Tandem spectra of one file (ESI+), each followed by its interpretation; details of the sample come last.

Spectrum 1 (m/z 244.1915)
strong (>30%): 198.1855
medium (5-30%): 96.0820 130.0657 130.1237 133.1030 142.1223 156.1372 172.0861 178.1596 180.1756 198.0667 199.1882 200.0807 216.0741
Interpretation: C13H26NO3+; most likely C13H25NO3 as [M+H]+. No structure assigned. Estimated probability 0.91. Observed at 4.0 min.
Annotated peaks: m/z 96.0820 C6H10N+ loss of C7H16O3 | m/z 130.1237 C7H16NO+ loss of C6H10O2 | m/z 178.1596 C12H20N+ loss of CH6O3 | m/z 180.1756 C12H22N+ loss of CH2O2 + H2O | m/z 198.1855 C12H24NO+ loss of CH2O2

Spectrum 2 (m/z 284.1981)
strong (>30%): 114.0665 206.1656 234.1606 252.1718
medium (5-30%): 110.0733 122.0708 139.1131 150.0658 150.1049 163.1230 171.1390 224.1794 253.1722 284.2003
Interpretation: C14H26N3O3+; most likely C14H25N3O3 as [M+H]+. No structure assigned. Estimated probability 0.95. Observed at 4.0 min.
Annotated peaks: m/z 114.0665 C4H8N3O+ loss of C10H18O2 | m/z 139.1131 C9H15O+ loss of C5H11N3O2 | m/z 163.1230 C10H15N2+ loss of C4H11NO3 | m/z 171.1390 C10H19O2+ loss of C4H7N3O | m/z 206.1656 C12H20N3+ loss of C2H6O3 | m/z 234.1606 C13H20N3O+ loss of CH6O2 | m/z 252.1718 C13H22N3O2+ loss of CH4O | m/z 284.2003 C14H26N3O3+ precursor

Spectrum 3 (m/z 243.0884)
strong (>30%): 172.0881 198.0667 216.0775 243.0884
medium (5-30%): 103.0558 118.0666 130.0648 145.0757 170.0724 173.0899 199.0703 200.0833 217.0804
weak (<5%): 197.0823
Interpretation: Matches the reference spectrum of lumichrome. Formula C12H10N4O2, ion [M+H]+, structure Cc1cc2nc3[nH]c(=O)[nH]c(=O)c3nc2cc1C. Observed at 4.0 min.
Annotated peaks: m/z 103.0558 C8H7+ loss of C4H4N4O2 | m/z 118.0666 C8H8N+ loss of C4H3N3O2 | m/z 170.0724 C10H8N3+ loss of C2H3NO2 | m/z 172.0881 C10H10N3+ loss of C2HNO2 | m/z 198.0667 C11H8N3O+ loss of CH3NO | m/z 200.0833 C11H10N3O+ loss of HNCO | m/z 216.0775 C11H10N3O2+ loss of HCN | m/z 243.0884 C12H11N4O2+ precursor

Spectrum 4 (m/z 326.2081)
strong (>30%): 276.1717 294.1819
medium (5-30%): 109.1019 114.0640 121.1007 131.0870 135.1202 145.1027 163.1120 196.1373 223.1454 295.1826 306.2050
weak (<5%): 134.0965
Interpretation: Best ion formula, uncertain: C16H28N3O4+. Estimated probability 0.59. Observed at 4.0 min.
Annotated peaks: m/z 109.1019 C8H13+ | m/z 131.0870 C10H11+ loss of C6H17N3O4 | m/z 134.0965 C9H12N+ loss of C7H16N2O4 | m/z 145.1027 C11H13+ loss of C5H15N3O4 | m/z 163.1120 C11H15O+ loss of C5H13N3O3 | m/z 223.1454 C12H19N2O2+ loss of C4H9NO2 | m/z 276.1717 C15H22N3O2+ loss of CH6O2 | m/z 294.1819 C15H24N3O3+ loss of CH4O

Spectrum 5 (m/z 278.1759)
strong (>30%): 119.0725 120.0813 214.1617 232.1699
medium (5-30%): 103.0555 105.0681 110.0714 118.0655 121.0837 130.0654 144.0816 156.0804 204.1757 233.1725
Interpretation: C16H24NO3+; most likely C16H23NO3 as [M+H]+. No structure assigned. Class: Carboxylic acids and derivatives. Estimated probability 0.97. Observed at 4.4 min.
Annotated peaks: m/z 103.0555 C8H7+ loss of C8H17NO3 | m/z 118.0655 C8H8N+ loss of C8H16O3 | m/z 120.0813 C8H10N+ loss of C8H14O3 | m/z 130.0654 C9H8N+ loss of C7H16O3 | m/z 144.0816 C10H10N+ loss of C6H14O3 | m/z 204.1757 C14H22N+ loss of C2H2O3 | m/z 232.1699 C15H22NO+ loss of CH2O2
Chance of each structure for C16H23NO3 [M+H]+: CCCCCC(=O)CNC(Cc1ccccc1)C(=O)O (in silico) (18%) | none of these (82%)

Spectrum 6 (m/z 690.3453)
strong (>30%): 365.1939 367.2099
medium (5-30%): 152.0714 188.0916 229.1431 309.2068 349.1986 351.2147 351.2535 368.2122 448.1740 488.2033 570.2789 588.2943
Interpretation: Unassigned. Observed at 4.5 min.

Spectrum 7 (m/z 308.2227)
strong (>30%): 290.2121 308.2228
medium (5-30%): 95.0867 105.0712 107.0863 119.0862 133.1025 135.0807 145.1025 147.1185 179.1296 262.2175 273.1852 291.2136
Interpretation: C18H30NO3+; most likely C18H29NO3 as [M+H]+. No structure assigned. Estimated probability 0.82. Observed at 4.7 min.
Annotated peaks: m/z 95.0867 C7H11+ | m/z 105.0712 C8H9+ | m/z 107.0863 C8H11+ | m/z 119.0862 C9H11+ loss of C9H19NO3 | m/z 133.1025 C10H13+ loss of C8H17NO3 | m/z 135.0807 C9H11O+ loss of C9H19NO2 | m/z 145.1025 C11H13+ loss of C7H17NO3 | m/z 147.1185 C11H15+ loss of C7H15NO3 | m/z 262.2175 C17H28NO+ loss of CH2O2 | m/z 273.1852 C18H25O2+ loss of H2O + NH3 | m/z 290.2121 C18H28NO2+ loss of H2O | m/z 308.2228 C18H30NO3+ precursor

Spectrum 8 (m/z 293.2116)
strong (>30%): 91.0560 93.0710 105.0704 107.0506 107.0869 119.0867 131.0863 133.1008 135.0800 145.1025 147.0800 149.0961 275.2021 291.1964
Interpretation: Composition C18H29O3+; not identified further. Estimated probability 1.00. Observed at 5.0 min.
Annotated peaks: m/z 93.0710 C7H9+ | m/z 105.0704 C8H9+ loss of C10H20O3 | m/z 107.0506 C7H7O+ loss of C11H22O2 | m/z 107.0869 C8H11+ loss of C10H18O3 | m/z 119.0867 C9H11+ loss of C9H18O3 | m/z 131.0863 C10H11+ loss of C8H18O3 | m/z 145.1025 C11H13+ loss of C7H16O3 | m/z 149.0961 C10H13O+ loss of C8H16O2 | m/z 275.2021 C18H27O2+ loss of H2O

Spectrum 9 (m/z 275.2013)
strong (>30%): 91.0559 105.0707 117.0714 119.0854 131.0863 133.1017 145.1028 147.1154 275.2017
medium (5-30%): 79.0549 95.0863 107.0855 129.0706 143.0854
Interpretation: Composition C18H27O2+; not identified further. Estimated probability 1.00. May be an in-source fragment of scan 8. Observed at 5.0 min.
Annotated peaks: m/z 79.0549 C6H7+ loss of C12H20O2 | m/z 95.0863 C7H11+ loss of C11H16O2 | m/z 105.0707 C8H9+ loss of C10H18O2 | m/z 107.0855 C8H11+ loss of C10H16O2 | m/z 117.0714 C9H9+ loss of C9H18O2 | m/z 119.0854 C9H11+ loss of C9H16O2 | m/z 129.0706 C10H9+ loss of C8H18O2 | m/z 131.0863 C10H11+ loss of C8H16O2 | m/z 133.1017 C10H13+ loss of C8H14O2 | m/z 143.0854 C11H11+ loss of C7H16O2 | m/z 145.1028 C11H13+ loss of C7H14O2 | m/z 275.2017 C18H27O2+ precursor

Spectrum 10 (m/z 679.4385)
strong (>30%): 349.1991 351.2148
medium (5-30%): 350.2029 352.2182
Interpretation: No annotation. Observed at 5.0 min.

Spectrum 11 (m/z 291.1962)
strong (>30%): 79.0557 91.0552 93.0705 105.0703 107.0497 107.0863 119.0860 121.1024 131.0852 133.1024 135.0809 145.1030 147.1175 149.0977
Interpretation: Composition C18H27O3+; not identified further. Estimated probability 1.00. Observed at 5.0 min.
Annotated peaks: m/z 91.0552 C7H7+ | m/z 93.0705 C7H9+ loss of C11H18O3 | m/z 105.0703 C8H9+ loss of C10H18O3 | m/z 107.0497 C7H7O+ loss of C11H20O2 | m/z 107.0863 C8H11+ loss of C10H16O3 | m/z 119.0860 C9H11+ loss of C9H16O3 | m/z 121.1024 C9H13+ loss of C9H14O3 | m/z 133.1024 C10H13+ loss of C8H14O3 | m/z 135.0809 C9H11O+ loss of C9H16O2 | m/z 145.1030 C11H13+ loss of C7H14O3 | m/z 147.1175 C11H15+ loss of C7H12O3 | m/z 149.0977 C10H13O+ loss of C8H14O2

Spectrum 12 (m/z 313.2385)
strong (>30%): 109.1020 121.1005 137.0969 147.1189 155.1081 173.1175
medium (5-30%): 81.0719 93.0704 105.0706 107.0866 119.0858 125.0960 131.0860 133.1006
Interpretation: Composition C18H33O4+; not identified further. Estimated probability 1.00. Observed at 5.2 min.
Annotated peaks: m/z 93.0704 C7H9+ | m/z 105.0706 C8H9+ | m/z 107.0866 C8H11+ | m/z 109.1020 C8H13+ | m/z 119.0858 C9H11+ loss of C9H22O4 | m/z 125.0960 C8H13O+ loss of C10H20O3 | m/z 131.0860 C10H11+ loss of C8H22O4 | m/z 137.0969 C9H13O+ loss of C9H20O3 | m/z 155.1081 C9H15O2+ loss of C9H18O2 | m/z 173.1175 C9H17O3+ loss of C9H16O

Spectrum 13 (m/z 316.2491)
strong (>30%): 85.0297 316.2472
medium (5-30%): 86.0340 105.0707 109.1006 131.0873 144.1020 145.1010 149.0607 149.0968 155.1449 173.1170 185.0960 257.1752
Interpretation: CAR 10:0, C17H33NO4, [M+H]+; acylcarnitine by its class-specific fragments. The spectrum gives chain length, not branching or attachment site. Observed at 5.5 min.
Annotated peaks: m/z 85.0297 C4H5O2+ | m/z 105.0707 C8H9+ | m/z 131.0873 C10H11+ loss of C7H23NO4 | m/z 144.1020 C7H14NO2+ loss of C10H20O2 | m/z 149.0607 C9H9O2+ loss of C8H25NO2 | m/z 149.0968 C10H13O+ loss of C7H21NO3 | m/z 155.1449 C10H19O+ loss of C7H15NO3 | m/z 257.1752 C14H25O4+ loss of C3H9N | m/z 316.2472 C17H34NO4+ precursor

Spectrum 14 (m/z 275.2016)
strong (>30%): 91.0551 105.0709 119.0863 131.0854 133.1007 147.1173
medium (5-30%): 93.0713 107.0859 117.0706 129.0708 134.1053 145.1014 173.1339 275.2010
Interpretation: Composition C18H27O2+; not identified further. Estimated probability 1.00. Observed at 5.5 min.
Annotated peaks: m/z 91.0551 C7H7+ loss of C11H20O2 | m/z 93.0713 C7H9+ loss of C11H18O2 | m/z 105.0709 C8H9+ loss of C10H18O2 | m/z 107.0859 C8H11+ loss of C10H16O2 | m/z 117.0706 C9H9+ loss of C9H18O2 | m/z 119.0863 C9H11+ loss of C9H16O2 | m/z 129.0708 C10H9+ loss of C8H18O2 | m/z 131.0854 C10H11+ loss of C8H16O2 | m/z 145.1014 C11H13+ loss of C7H14O2 | m/z 147.1173 C11H15+ loss of C7H12O2 | m/z 173.1339 C13H17+ loss of C5H10O2 | m/z 275.2010 C18H27O2+ precursor

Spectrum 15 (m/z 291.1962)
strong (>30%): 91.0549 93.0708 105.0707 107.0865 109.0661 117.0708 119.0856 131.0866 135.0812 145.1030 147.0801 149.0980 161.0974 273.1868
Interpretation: Composition C18H27O3+; not identified further. Estimated probability 1.00. Observed at 5.6 min.
Annotated peaks: m/z 91.0549 C7H7+ | m/z 93.0708 C7H9+ loss of C11H18O3 | m/z 105.0707 C8H9+ loss of C10H18O3 | m/z 107.0865 C8H11+ loss of C10H16O3 | m/z 109.0661 C7H9O+ loss of C11H18O2 | m/z 117.0708 C9H9+ loss of C9H18O3 | m/z 119.0856 C9H11+ loss of C9H16O3 | m/z 131.0866 C10H11+ loss of C8H16O3 | m/z 135.0812 C9H11O+ loss of C9H16O2 | m/z 145.1030 C11H13+ loss of C7H14O3 | m/z 161.0974 C11H13O+ loss of C7H14O2 | m/z 273.1868 C18H25O2+ loss of H2O

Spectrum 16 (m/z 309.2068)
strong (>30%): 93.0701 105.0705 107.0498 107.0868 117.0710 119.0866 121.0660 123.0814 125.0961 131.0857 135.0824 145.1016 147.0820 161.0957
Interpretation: Composition C18H29O4+; not identified further. Estimated probability 0.99. Observed at 5.6 min.
Annotated peaks: m/z 93.0701 C7H9+ | m/z 105.0705 C8H9+ | m/z 107.0498 C7H7O+ | m/z 107.0868 C8H11+ | m/z 117.0710 C9H9+ loss of C9H20O4 | m/z 119.0866 C9H11+ loss of C9H18O4 | m/z 121.0660 C8H9O+ loss of C10H20O3 | m/z 123.0814 C8H11O+ loss of C10H18O3 | m/z 125.0961 C8H13O+ loss of C10H16O3 | m/z 131.0857 C10H11+ loss of C8H18O4 | m/z 145.1016 C11H13+ loss of C7H16O4 | m/z 147.0820 C10H11O+ loss of C8H18O3
Chance of each structure for C18H28O4 [M+H]+: CCC(O)C=CC1=C(CCCCCCCC(=O)O)CCC1=O (6%) | CCC(O)C=CC1C=CC(=O)C1CCCCCCCC(=O)O (5%) | none of these (89%)

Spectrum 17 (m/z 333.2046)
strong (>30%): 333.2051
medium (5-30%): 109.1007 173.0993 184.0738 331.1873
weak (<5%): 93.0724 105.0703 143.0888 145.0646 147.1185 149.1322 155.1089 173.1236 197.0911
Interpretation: Unknown. Observed at 6.0 min.

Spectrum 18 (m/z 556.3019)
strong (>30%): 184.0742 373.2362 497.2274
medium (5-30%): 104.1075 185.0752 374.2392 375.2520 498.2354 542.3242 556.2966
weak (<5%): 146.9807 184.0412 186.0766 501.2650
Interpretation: Composition C26H48NNaO8P+; not identified further. Estimated probability 0.98. Observed at 6.0 min.
Annotated peaks: m/z 104.1075 C5H14NO+ | m/z 184.0412 C11H6NO2+ | m/z 375.2520 C21H36NaO4+ loss of C5H12NO4P | m/z 501.2650 C25H42O8P+ loss of CH6NNa

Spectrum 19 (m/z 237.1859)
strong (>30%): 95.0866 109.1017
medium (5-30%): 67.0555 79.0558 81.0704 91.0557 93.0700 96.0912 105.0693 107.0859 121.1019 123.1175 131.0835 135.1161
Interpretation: Composition C15H25O2+; not identified further. Estimated probability 1.00. Observed at 6.0 min.
Annotated peaks: m/z 67.0555 C5H7+ loss of C10H18O2 | m/z 81.0704 C6H9+ loss of C9H16O2 | m/z 91.0557 C7H7+ loss of C8H18O2 | m/z 93.0700 C7H9+ loss of C8H16O2 | m/z 95.0866 C7H11+ loss of C8H14O2 | m/z 107.0859 C8H11+ loss of C7H14O2 | m/z 109.1017 C8H13+ loss of C7H12O2 | m/z 121.1019 C9H13+ loss of C6H12O2 | m/z 123.1175 C9H15+ loss of C6H10O2

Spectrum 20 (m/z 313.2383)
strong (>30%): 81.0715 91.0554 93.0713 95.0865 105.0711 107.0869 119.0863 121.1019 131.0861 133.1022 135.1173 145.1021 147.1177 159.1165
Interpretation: Composition C18H33O4+; not identified further. Estimated probability 1.00. Observed at 6.0 min.
Annotated peaks: m/z 91.0554 C7H7+ | m/z 93.0713 C7H9+ | m/z 95.0865 C7H11+ | m/z 105.0711 C8H9+ | m/z 107.0869 C8H11+ | m/z 119.0863 C9H11+ loss of C9H22O4 | m/z 121.1019 C9H13+ loss of C9H20O4 | m/z 131.0861 C10H11+ loss of C8H22O4 | m/z 133.1022 C10H13+ loss of C8H20O4 | m/z 135.1173 C10H15+ loss of C8H18O4 | m/z 145.1021 C11H13+ loss of C7H20O4 | m/z 147.1177 C11H15+ loss of C7H18O4

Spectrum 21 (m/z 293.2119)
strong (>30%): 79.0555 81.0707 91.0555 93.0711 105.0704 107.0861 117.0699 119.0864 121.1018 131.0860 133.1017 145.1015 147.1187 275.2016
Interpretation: C18H29O3+; most likely C18H28O3 as [M+H]+. No structure assigned. Estimated probability 0.76. Observed at 6.1 min.
Annotated peaks: m/z 79.0555 C6H7+ | m/z 81.0707 C6H9+ | m/z 91.0555 C7H7+ | m/z 93.0711 C7H9+ | m/z 105.0704 C8H9+ loss of C10H20O3 | m/z 107.0861 C8H11+ loss of C10H18O3 | m/z 117.0699 C9H9+ loss of C9H20O3 | m/z 119.0864 C9H11+ loss of C9H18O3 | m/z 121.1018 C9H13+ loss of C9H16O3 | m/z 131.0860 C10H11+ loss of C8H18O3 | m/z 133.1017 C10H13+ loss of C8H16O3 | m/z 145.1015 C11H13+ loss of C7H16O3 | m/z 275.2016 C18H27O2+ loss of H2O

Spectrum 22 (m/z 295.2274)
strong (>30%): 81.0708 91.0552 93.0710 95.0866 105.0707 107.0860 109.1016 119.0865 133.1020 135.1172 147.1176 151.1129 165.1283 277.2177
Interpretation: Composition C18H31O3+; not identified further. Estimated probability 1.00. Observed at 6.4 min.
Annotated peaks: m/z 81.0708 C6H9+ | m/z 91.0552 C7H7+ | m/z 93.0710 C7H9+ | m/z 95.0866 C7H11+ | m/z 105.0707 C8H9+ loss of C10H22O3 | m/z 107.0860 C8H11+ loss of C10H20O3 | m/z 109.1016 C8H13+ loss of C10H18O3 | m/z 119.0865 C9H11+ loss of C9H20O3 | m/z 133.1020 C10H13+ loss of C8H18O3 | m/z 135.1172 C10H15+ loss of C8H16O3 | m/z 147.1176 C11H15+ loss of C7H16O3 | m/z 151.1129 C10H15O+ loss of C8H16O2 | m/z 165.1283 C11H17O+ loss of C7H14O2 | m/z 277.2177 C18H29O2+ loss of H2O

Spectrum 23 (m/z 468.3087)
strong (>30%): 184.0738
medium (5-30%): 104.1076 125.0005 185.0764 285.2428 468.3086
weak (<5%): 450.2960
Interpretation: [M+H]+ of LPC 14:0, C22H46NO7P (rule-based lipid annotation). Observed at 6.4 min.
Annotated peaks: m/z 104.1076 C5H14NO+ | m/z 125.0005 C2H6O4P+ | m/z 184.0738 C5H15NO4P+ | m/z 285.2428 C17H33O3+ loss of C5H14NO4P | m/z 468.3086 C22H47NO7P+ precursor

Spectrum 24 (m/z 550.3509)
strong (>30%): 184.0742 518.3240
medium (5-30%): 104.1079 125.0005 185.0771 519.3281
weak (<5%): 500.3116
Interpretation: Composition C27H53NO8P+; not identified further. Class: Glycerophospholipids. Estimated probability 0.99. Observed at 6.5 min.
Annotated peaks: m/z 104.1079 C5H14NO+ | m/z 125.0005 C2H6O4P+ | m/z 184.0742 C5H15NO4P+

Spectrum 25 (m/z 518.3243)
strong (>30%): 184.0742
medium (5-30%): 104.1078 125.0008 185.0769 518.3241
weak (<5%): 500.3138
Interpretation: [M+H]+ of LPC 18:3, C26H48NO7P (rule-based lipid annotation). Co-elutes with scan 24, which gives this ion as a fragment: possibly formed in the source. Observed at 6.5 min.
Annotated peaks: m/z 104.1078 C5H14NO+ | m/z 125.0008 C2H6O4P+ | m/z 184.0742 C5H15NO4P+ | m/z 518.3241 C26H49NO7P+ precursor

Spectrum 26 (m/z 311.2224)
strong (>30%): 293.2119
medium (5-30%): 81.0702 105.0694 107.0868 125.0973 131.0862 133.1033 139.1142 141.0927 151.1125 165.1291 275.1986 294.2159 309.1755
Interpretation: Composition C18H31O4+; not identified further. Estimated probability 1.00. Observed at 6.6 min.
Annotated peaks: m/z 81.0702 C6H9+ | m/z 107.0868 C8H11+ | m/z 125.0973 C8H13O+ loss of C10H18O3 | m/z 131.0862 C10H11+ loss of C8H20O4 | m/z 141.0927 C8H13O2+ loss of C10H18O2 | m/z 151.1125 C10H15O+ loss of C8H16O3 | m/z 165.1291 C11H17O+ loss of C7H14O3 | m/z 293.2119 C18H29O3+ loss of H2O

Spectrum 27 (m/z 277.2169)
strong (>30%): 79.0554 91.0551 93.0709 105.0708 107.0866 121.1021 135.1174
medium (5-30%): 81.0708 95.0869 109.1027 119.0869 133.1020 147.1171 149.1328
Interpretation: Composition C18H29O2+; not identified further. Estimated probability 1.00. Observed at 6.7 min.
Annotated peaks: m/z 79.0554 C6H7+ loss of C12H22O2 | m/z 81.0708 C6H9+ loss of C12H20O2 | m/z 91.0551 C7H7+ loss of C11H22O2 | m/z 93.0709 C7H9+ loss of C11H20O2 | m/z 95.0869 C7H11+ loss of C11H18O2 | m/z 105.0708 C8H9+ loss of C10H20O2 | m/z 107.0866 C8H11+ loss of C10H18O2 | m/z 109.1027 C8H13+ loss of C10H16O2 | m/z 119.0869 C9H11+ loss of C9H18O2 | m/z 121.1021 C9H13+ loss of C9H16O2 | m/z 133.1020 C10H13+ loss of C8H16O2 | m/z 135.1174 C10H15+ loss of C8H14O2 | m/z 147.1171 C11H15+ loss of C7H14O2 | m/z 149.1328 C11H17+ loss of C7H12O2

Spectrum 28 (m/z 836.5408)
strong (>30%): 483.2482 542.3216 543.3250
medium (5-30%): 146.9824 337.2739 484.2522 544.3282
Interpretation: No confident match or formula. Observed at 6.7 min.

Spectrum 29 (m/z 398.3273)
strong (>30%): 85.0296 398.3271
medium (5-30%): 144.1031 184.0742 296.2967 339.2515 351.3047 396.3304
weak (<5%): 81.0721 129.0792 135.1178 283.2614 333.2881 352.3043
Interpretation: Composition C23H44NO4+; not identified further. Estimated probability 1.00. Observed at 7.0 min.
Annotated peaks: m/z 85.0296 C4H5O2+ | m/z 135.1178 C10H15+ | m/z 144.1031 C7H14NO2+ | m/z 296.2967 C19H38NO+ loss of C4H6O3 | m/z 398.3271 C23H44NO4+ precursor

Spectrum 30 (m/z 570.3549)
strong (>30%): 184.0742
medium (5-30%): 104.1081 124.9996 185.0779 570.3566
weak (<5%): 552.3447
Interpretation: Level 3: LPC 22:5 | C30H52NO7P | [M+H]+. Observed at 7.0 min.
Annotated peaks: m/z 104.1081 C5H14NO+ | m/z 124.9996 C2H6O4P+ | m/z 184.0742 C5H15NO4P+ | m/z 570.3566 C30H53NO7P+ precursor

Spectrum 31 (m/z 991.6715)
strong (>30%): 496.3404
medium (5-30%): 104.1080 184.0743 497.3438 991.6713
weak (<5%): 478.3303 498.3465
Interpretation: Composition C48H101N2O14P2+; not identified further. Estimated probability 0.98. Observed at 7.0 min.
Annotated peaks: m/z 104.1080 C5H14NO+ | m/z 184.0743 C5H15NO4P+ | m/z 478.3303 C24H49NO6P+ | m/z 991.6713 C48H101N2O14P2+ precursor

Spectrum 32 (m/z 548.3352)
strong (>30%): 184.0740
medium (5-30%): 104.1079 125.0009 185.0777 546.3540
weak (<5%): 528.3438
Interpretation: Composition C27H51NO8P+; not identified further. Estimated probability 0.94. Observed at 7.1 min.
Annotated peaks: m/z 104.1079 C5H14NO+ | m/z 125.0009 C2H6O4P+ | m/z 184.0740 C5H15NO4P+

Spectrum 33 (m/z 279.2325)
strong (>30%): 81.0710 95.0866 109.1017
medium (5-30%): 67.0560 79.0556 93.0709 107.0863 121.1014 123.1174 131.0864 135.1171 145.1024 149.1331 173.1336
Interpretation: Composition C18H31O2+; not identified further. Estimated probability 1.00. Observed at 7.1 min.
Annotated peaks: m/z 79.0556 C6H7+ | m/z 81.0710 C6H9+ loss of C12H22O2 | m/z 93.0709 C7H9+ loss of C11H22O2 | m/z 95.0866 C7H11+ loss of C11H20O2 | m/z 107.0863 C8H11+ loss of C10H20O2 | m/z 109.1017 C8H13+ loss of C10H18O2 | m/z 121.1014 C9H13+ loss of C9H18O2 | m/z 123.1174 C9H15+ loss of C9H16O2 | m/z 131.0864 C10H11+ loss of C8H20O2 | m/z 135.1171 C10H15+ loss of C8H16O2 | m/z 145.1024 C11H13+ loss of C7H18O2 | m/z 149.1331 C11H17+ loss of C7H14O2

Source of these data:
Source given for the study: food metagenome
Instrument: maXis
This injection: material: food; extract: ethanol-water; method: C18 reverse phase, positive ESI, maXis Impact HD
Data set: GFOP - Food - Plate1-26;28
